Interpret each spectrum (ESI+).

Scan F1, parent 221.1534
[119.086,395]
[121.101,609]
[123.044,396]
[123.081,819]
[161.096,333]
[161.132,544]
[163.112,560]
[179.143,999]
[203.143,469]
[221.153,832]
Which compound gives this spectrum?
The ion is C14H21O2+. Eluted at 8.3 min.

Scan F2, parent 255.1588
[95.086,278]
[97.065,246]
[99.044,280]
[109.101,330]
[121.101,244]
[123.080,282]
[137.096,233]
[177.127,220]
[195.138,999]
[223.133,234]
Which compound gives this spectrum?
Fragment formulas: 195.138 C12H19O2+, 109.101 C8H13+, 99.044 C5H7O2+. C14H23O4+; most likely C14H22O4 as [M+H]+. No structure assigned. Eluted at 8.2 min.

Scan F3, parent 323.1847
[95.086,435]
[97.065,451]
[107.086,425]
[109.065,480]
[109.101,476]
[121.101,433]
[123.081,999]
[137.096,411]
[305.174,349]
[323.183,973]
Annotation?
Not annotated. Eluted at 8.3 min.

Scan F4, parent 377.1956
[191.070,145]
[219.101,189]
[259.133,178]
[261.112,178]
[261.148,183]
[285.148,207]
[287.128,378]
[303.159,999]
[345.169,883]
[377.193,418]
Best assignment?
C21H29O6+; most likely C21H28O6 as [M+H]+. No structure assigned. Eluted at 8.4 min.

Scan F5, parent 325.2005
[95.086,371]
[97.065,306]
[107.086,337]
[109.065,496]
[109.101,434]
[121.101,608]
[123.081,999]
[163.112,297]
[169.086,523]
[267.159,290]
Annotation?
The ion is C18H29O5+. Eluted at 8.4 min.

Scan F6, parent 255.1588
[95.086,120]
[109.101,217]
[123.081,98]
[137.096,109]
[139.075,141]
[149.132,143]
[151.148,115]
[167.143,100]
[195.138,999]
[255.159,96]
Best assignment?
C14H23O4+; most likely C14H22O4 as [M+H]+. No structure assigned. Eluted at 8.3 min.

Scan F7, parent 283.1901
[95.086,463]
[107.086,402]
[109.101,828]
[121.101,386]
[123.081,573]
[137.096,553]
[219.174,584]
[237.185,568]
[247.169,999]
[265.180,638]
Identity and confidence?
The ion is C16H27O4+. Eluted at 8.4 min.

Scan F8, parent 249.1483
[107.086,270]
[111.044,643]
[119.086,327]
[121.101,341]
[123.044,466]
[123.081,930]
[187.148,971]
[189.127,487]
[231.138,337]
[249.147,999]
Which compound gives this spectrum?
Assigned ions: 189.127 C13H17O+, 187.148 C14H19+, 111.044 C6H7O2+. The ion is C15H21O3+. Eluted at 8.3 min.

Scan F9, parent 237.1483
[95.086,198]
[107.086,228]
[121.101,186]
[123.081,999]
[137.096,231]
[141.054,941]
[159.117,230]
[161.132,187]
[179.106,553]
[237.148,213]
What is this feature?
Fragment formulas: 179.106 C11H15O2+, 141.054 C7H9O3+. The ion is C14H21O3+. Eluted at 8.3 min.

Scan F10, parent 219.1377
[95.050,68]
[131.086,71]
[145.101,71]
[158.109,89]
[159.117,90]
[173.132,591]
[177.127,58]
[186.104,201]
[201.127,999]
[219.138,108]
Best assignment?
The ion is C14H19O2+. Likely class: Indanes. Eluted at 8.4 min.

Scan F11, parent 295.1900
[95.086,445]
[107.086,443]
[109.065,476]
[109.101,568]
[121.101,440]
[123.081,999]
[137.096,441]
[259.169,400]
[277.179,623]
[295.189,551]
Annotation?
The ion is C17H27O4+. Eluted at 8.3 min.

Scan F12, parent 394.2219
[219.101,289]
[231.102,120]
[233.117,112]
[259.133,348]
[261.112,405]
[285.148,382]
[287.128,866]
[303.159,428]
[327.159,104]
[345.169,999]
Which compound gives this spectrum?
C21H32NO6+; most likely C21H28O6 as [M+NH4]+. No structure assigned. Eluted at 8.3 min.

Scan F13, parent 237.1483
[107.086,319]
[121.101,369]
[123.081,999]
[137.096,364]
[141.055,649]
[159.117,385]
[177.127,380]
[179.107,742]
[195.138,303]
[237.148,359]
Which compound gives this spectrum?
The ion is C14H21O3+. Eluted at 8.4 min.

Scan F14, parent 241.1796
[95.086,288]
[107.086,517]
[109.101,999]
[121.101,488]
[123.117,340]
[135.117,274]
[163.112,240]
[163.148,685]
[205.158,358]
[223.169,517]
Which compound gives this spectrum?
C14H25O3+; most likely C14H24O3 as [M+H]+. No structure assigned. Eluted at 8.2 min.

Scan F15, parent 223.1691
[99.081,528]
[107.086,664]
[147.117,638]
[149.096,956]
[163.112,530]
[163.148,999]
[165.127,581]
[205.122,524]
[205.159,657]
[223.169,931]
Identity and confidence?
The ion is C14H23O2+. Eluted at 8.4 min.

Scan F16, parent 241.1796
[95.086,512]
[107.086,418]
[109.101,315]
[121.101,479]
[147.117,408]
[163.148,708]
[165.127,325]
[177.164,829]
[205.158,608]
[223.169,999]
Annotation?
C14H25O3+; most likely C14H24O3 as [M+H]+. No structure assigned. Eluted at 8.4 min.

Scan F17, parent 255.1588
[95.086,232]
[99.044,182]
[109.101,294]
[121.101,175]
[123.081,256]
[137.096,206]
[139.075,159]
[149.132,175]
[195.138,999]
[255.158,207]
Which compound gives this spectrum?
C14H23O4+; most likely C14H22O4 as [M+H]+. No structure assigned. Eluted at 8.4 min.

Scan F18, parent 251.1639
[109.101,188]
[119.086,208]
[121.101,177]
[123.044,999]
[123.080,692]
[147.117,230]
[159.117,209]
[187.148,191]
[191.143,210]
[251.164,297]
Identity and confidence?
C15H23O3+; most likely C15H22O3 as [M+H]+. No structure assigned. Eluted at 8.3 min.

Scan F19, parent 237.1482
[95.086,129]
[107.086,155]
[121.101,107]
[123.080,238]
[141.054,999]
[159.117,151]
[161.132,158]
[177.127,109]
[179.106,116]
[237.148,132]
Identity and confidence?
The ion is C14H21O3+. Eluted at 8.2 min.

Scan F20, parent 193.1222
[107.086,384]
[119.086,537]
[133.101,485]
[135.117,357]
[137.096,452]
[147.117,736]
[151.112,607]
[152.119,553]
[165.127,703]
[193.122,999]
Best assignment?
Main product ions: 165.127 C11H17O+, 151.112 C10H15O+, 119.086 C9H11+, 107.086 C8H11+. The ion is C12H17O2+. Eluted at 8.3 min.

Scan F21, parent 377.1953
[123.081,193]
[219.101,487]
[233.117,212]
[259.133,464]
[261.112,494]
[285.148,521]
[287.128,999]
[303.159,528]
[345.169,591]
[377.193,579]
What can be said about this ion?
No confident match or formula. Eluted at 8.3 min.

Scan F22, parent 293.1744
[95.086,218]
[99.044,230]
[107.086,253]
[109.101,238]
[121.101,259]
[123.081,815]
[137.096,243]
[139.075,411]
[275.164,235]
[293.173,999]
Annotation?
Not annotated. Eluted at 8.2 min.

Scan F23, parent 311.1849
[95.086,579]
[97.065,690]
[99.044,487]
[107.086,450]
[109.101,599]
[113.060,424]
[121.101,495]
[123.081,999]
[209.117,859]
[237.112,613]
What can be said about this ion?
Best ion formula, uncertain: C17H27O5+. Eluted at 8.4 min.

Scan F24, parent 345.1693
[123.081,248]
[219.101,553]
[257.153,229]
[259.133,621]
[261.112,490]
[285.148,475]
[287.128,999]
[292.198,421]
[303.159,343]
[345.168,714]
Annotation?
No annotation. Eluted at 8.4 min.

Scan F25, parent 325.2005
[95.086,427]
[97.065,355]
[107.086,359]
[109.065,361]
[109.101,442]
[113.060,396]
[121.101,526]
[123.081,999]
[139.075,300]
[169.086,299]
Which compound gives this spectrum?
Main product ions: 113.060 C6H9O2+, 109.101 C8H13+, 109.065 C7H9O+, 107.086 C8H11+, 97.065 C6H9O+, 95.086 C7H11+. Best ion formula, uncertain: C18H29O5+. Eluted at 8.3 min.

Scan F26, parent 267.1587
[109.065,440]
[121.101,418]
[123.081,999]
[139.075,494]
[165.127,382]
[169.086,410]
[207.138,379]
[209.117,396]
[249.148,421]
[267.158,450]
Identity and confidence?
The ion is C15H23O4+. Eluted at 8.4 min.

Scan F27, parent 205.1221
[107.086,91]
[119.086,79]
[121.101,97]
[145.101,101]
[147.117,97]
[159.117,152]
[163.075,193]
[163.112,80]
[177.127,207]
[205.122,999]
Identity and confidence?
The ion is C13H17O2+. Eluted at 8.4 min.

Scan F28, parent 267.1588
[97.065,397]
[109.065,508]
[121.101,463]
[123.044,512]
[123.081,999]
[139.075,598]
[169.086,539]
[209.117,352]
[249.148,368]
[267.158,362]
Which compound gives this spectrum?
Peaks explained: 169.086 C9H13O3+, 139.075 C8H11O2+, 123.044 C7H7O2+, 109.065 C7H9O+. The ion is C15H23O4+. Eluted at 8.3 min.

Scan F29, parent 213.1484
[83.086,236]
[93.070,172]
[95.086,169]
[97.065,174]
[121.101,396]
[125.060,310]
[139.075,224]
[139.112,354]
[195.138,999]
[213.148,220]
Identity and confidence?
C12H21O3+; most likely C12H20O3 as [M+H]+. No structure assigned. Eluted at 8.4 min.

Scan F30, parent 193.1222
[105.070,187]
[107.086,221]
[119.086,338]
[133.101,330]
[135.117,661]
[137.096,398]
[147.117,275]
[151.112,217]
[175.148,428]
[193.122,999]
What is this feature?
The ion is C12H17O2+. Eluted at 8.4 min.

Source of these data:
Source given for the study: environmental samples
Instrument: Q Exactive
Sample: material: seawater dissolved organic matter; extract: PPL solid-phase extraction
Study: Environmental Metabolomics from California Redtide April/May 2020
